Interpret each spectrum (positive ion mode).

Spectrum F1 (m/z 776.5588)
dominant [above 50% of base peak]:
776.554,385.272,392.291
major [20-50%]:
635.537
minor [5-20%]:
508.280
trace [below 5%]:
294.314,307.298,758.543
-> The ion is C45H79NO7P+. Likely class: Glycerophospholipids. Retention 7.2 min.
Annotated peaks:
294.314: C20H40N+
307.298: C21H39O+
392.291: C20H43NO4P+
508.280: C27H43NO6P+
758.543: C45H77NO6P+
776.554: C45H79NO7P+ (precursor)

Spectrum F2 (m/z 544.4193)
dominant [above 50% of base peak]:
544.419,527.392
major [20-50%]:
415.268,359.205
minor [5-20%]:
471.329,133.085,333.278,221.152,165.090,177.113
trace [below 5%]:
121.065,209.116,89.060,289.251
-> Ion C30H58NO7+, likely [M+NH4]+ of C30H54O7; structure open. Likely class: Benzene and substituted derivatives. Retention 2.2 min.
Annotated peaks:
121.065: C8H9O+
165.090: C10H13O2+
209.116: C12H17O3+
221.152: C14H21O2+
289.251: C20H33O+
359.205: C18H31O7+
415.268: C22H39O7+
471.329: C26H47O7+
527.392: C30H55O7+
544.419: C30H58NO7+ (precursor)
Candidates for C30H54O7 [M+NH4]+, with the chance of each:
11% CC(C)(C)CC(C)(C)c1ccc(OCCOCCOCCOCCOCCOCCO)c(C(C)(C)C)c1 (in silico)
89% not listed

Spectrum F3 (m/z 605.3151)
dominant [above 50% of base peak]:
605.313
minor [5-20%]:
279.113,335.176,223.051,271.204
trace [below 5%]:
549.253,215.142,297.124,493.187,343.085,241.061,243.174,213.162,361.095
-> Level 3: C33H50O6P2 | [M+H]+ | Bis (2,4-di-tert-butylphenyl) pentaerythritol diphosphite or isomer | CC(C)(C)c1ccc(OP2OCC3(COP(Oc4ccc(C(C)(C)C)cc4C(C)(C)C)OC3)CO2)c(C(C)(C)C)c1. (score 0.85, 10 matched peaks). Retention 7.4 min.
Annotated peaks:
213.162: C16H21+
215.142: C15H19O+
223.051: C11H12O3P+
243.174: C17H23O+
271.204: C19H27O+
279.113: C15H20O3P+
335.176: C19H28O3P+
605.313: C33H51O6P2+ (precursor)

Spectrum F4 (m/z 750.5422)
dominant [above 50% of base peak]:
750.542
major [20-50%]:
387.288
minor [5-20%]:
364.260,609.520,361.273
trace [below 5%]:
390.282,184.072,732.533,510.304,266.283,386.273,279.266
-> The ion is C43H77NO7P+. Likely class: Glycerophospholipids. Retention 6.8 min.
Annotated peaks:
184.072: C9H12O4+•
266.283: C18H36N+
361.273: C23H37O3+
364.260: C18H39NO4P+
387.288: C25H39O3+
732.533: C43H75NO6P+
750.542: C43H77NO7P+ (precursor)

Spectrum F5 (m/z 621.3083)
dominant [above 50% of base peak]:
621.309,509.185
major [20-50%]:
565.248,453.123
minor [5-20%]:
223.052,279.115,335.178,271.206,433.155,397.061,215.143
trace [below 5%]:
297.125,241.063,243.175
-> Ion C33H51O7P2+, likely [M+H]+ of C33H50O7P2; structure open. Likely class: Benzene and substituted derivatives. Retention 4.7 min.
Annotated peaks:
215.143: C15H19O+
223.052: C11H12O3P+
271.206: C19H27O+
397.061: C17H19O7P2+
433.155: C19H31O7P2+
453.123: C21H27O7P2+
509.185: C25H35O7P2+
565.248: C29H43O7P2+
621.309: C33H51O7P2+ (precursor)
Candidates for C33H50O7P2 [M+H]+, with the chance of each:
30% CC(C)(C)c1ccc(OP2OCC3(CO2)COP(=O)(Oc2ccc(C(C)(C)C)cc2C(C)(C)C)OC3)c(C(C)(C)C)c1
4% CC(C)(C)c1ccc(OP2(=O)OCC3(CO2)COP(=O)(c2ccc(C(C)(C)C)cc2C(C)(C)C)OC3)c(C(C)(C)C)c1 (in silico)
66% not listed

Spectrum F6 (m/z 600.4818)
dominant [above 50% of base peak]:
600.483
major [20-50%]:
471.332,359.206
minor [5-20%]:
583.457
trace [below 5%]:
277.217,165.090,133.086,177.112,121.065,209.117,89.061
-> Ion C34H66NO7+, likely [M+NH4]+ of C34H62O7; structure open. Likely class: Benzene and substituted derivatives. Retention 3.7 min.
Annotated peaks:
121.065: C8H9O+
165.090: C10H13O2+
209.117: C12H17O3+
359.206: C18H31O7+
471.332: C26H47O7+
583.457: C34H63O7+
600.483: C34H66NO7+ (precursor)
Candidates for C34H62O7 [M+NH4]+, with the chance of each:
10% CCCCCCCCOCCOCCOCCOCCOCCOCCOc1ccc(C(C)(C)CC(C)(C)C)cc1 (in silico)
9% CC(C)(C)CC(C)(C)c1ccc(OCCOCCOCCOCCOCCOCCO)c(C(C)(C)CC(C)(C)C)c1 (in silico)
81% not listed

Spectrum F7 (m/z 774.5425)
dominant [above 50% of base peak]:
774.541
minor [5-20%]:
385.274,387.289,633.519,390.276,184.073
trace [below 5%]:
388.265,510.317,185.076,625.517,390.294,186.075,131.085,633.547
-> The ion is C45H77NO7P+. Likely class: Glycerophospholipids. Retention 6.4 min.
Annotated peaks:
131.085: C10H11+
184.073: C5H15NO4P+
385.274: C25H37O3+
387.289: C25H39O3+
390.276: C20H41NO4P+
774.541: C45H77NO7P+ (precursor)

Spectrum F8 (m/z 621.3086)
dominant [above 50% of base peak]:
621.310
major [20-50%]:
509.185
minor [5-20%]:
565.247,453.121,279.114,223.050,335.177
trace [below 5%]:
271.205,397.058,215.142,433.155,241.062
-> Ion C33H51O7P2+, likely [M+H]+ of C33H50O7P2; structure open. Likely class: Benzene and substituted derivatives. Retention 4.6 min.
Annotated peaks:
215.142: C15H19O+
223.050: C11H12O3P+
271.205: C19H27O+
279.114: C15H20O3P+
397.058: C17H19O7P2+
433.155: C19H31O7P2+
453.121: C21H27O7P2+
509.185: C25H35O7P2+
565.247: C29H43O7P2+
621.310: C33H51O7P2+ (precursor)
Candidates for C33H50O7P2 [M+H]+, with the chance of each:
30% CC(C)(C)c1ccc(OP2OCC3(CO2)COP(=O)(Oc2ccc(C(C)(C)C)cc2C(C)(C)C)OC3)c(C(C)(C)C)c1
4% CC(C)(C)c1ccc(OP2(=O)OCC3(CO2)COP(=O)(c2ccc(C(C)(C)C)cc2C(C)(C)C)OC3)c(C(C)(C)C)c1 (in silico)
66% not listed

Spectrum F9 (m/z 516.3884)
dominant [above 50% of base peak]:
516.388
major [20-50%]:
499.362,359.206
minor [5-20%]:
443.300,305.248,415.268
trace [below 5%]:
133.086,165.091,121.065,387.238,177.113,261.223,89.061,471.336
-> Ion C28H54NO7+, likely [M+NH4]+ of C28H50O7; structure open. Likely class: Benzene and substituted derivatives. Retention 1.7 min.
Annotated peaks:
121.065: C8H9O+
165.091: C10H13O2+
359.206: C18H31O7+
387.238: C20H35O7+
415.268: C22H39O7+
443.300: C24H43O7+
499.362: C28H51O7+
516.388: C28H54NO7+ (precursor)
Candidates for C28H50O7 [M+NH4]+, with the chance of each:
8% CCCCCCCCCCc1ccc(OCCOCCOCCOCCOCCOCCO)cc1
3% CCCCCCCC(C)(C)c1ccc(OCCOCCOCCOCCOCCOCCO)cc1 (in silico)
89% not listed

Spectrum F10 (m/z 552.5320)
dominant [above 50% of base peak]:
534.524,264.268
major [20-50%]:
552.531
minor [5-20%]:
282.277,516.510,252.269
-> Fragments are those of a ceramide. Mass fits Cer 18:1;O2/17:0, C35H69NO3, as [M+H]+. Double-bond positions are not determined. Retention 7.2 min.
Annotated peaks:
252.269: C17H34N+
264.268: C18H34N+
282.277: C18H36NO+
516.510: C35H66NO+
534.524: C35H68NO2+
552.531: C35H70NO3+ (precursor)

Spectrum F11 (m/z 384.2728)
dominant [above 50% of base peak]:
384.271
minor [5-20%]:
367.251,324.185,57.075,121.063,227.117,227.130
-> Not annotated. Retention 2.3 min.

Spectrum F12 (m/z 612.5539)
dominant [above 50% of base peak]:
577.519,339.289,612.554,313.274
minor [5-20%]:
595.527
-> diacylglycerol; DG 16:0_18:1; C37H70O5; [M+NH4]+. Double-bond positions are not determined. Retention 7.8 min.
Annotated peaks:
313.274: C19H37O3+
339.289: C21H39O3+
577.519: C37H69O4+
595.527: C37H71O5+
612.554: C37H74NO5+ (precursor)

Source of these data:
Organism or sample type: Rattus norvegicus
Sample: treatment: rest (no exercise); strain: high capacity runner (HCR); material: isolated skeletal muscle mitochondria (gastrocnemius); method: positive mode
Project: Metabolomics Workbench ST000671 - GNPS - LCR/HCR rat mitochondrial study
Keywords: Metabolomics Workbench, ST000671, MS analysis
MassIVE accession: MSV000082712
